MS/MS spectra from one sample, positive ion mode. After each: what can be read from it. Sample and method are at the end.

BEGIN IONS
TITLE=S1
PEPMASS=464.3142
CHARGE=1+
69.070 6 C5H9+
70.066 6 C4H8N+
81.070 9 C6H9+
83.086 5 C6H11+
84.081 9 C5H10N+
95.086 11 C7H11+
97.101 5 C7H13+
98.985 5 H4O4P+
109.101 5 C8H13+
155.011 9 C3H8O5P+
173.021 5 C3H10O6P+
292.300 100 C20H38N+
293.303 10
310.310 67 C20H40NO+
311.314 5
390.278 8 C20H41NO4P+ (C3H6O2 lost)
446.305 30 C23H45NO5P+ (H2O lost)
464.314 39 C23H47NO6P+ (precursor)
END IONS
Ion C23H47NO6P+, likely [M+H]+ of C23H46NO6P; structure open. Class: Glycerophospholipids. Confidence 0.98. RT = 6.5 min.
Candidates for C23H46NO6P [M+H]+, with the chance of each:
  13% CCCCCC=CCC=CCCCCCCCCNCCOP(=O)(O)OCC(O)CO (in silico)
  87% none of these

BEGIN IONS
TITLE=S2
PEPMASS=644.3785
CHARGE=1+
57.070 12 C4H9+
71.086 12 C5H11+
83.086 3
85.102 5 C6H13+
95.086 3
104.107 3
123.117 3
220.038 9 C7H11NO5P+
268.059 4 C8H15NO7P+
341.265 5
341.306 100 C21H41O3+
342.310 11
END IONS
Composition C29H59NO12P+; not identified further. Class: Glycerophospholipids. Confidence 0.95. RT = 6.5 min

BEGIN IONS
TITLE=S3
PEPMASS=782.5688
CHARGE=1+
57.071 6 C4H9+
69.071 5 C5H9+
71.086 4 C5H11+
81.070 5 C6H9+
85.102 3
86.097 51 C5H12N+
95.086 11 C7H11+
104.107 13 C5H14NO+
146.982 100 C2H5NaO4P+
184.074 17
577.524 4
599.500 11 C37H68NaO4+
723.495 3
END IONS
Lipid PC 34:1 (C42H82NO8P, [M+Na]+); chains and positions are not fixed. Confidence 0.92. RT = 6.6 min

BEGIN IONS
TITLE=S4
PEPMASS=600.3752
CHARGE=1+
59.910 3
71.086 4 C5H11+
86.097 18
95.086 5 C7H11+
104.107 98
109.101 5 C8H13+
123.044 97 C7H7O2+
146.982 23
147.044 7 C9H7O2+
163.076 5 C10H11O2+
184.073 4
356.889 4
389.306 100 C25H41O3+
390.310 16
407.318 33 C25H43O4+
413.305 6
473.266 35
532.338 34
END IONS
Composition C31H54NO10+; not identified further. Confidence 0.92. RT = 6.5 min

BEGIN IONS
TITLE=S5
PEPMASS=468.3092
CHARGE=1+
57.070 9 C4H9+
62.061 25 C2H8NO+
71.086 9 C5H11+
83.086 3
85.101 5 C6H13+
95.086 5 C7H11+
155.011 8 C3H8O5P+
296.295 11 C19H38NO+
327.290 100 C20H39O3+
328.293 8
407.255 5 C20H40O6P+ (C2H7NO lost)
END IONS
LPE 17:0, C22H46NO7P, [M+H]+; lysophosphatidylethanolamine by its class-specific fragments. The spectrum gives chain length, not branching or attachment site. RT = 6.5 min
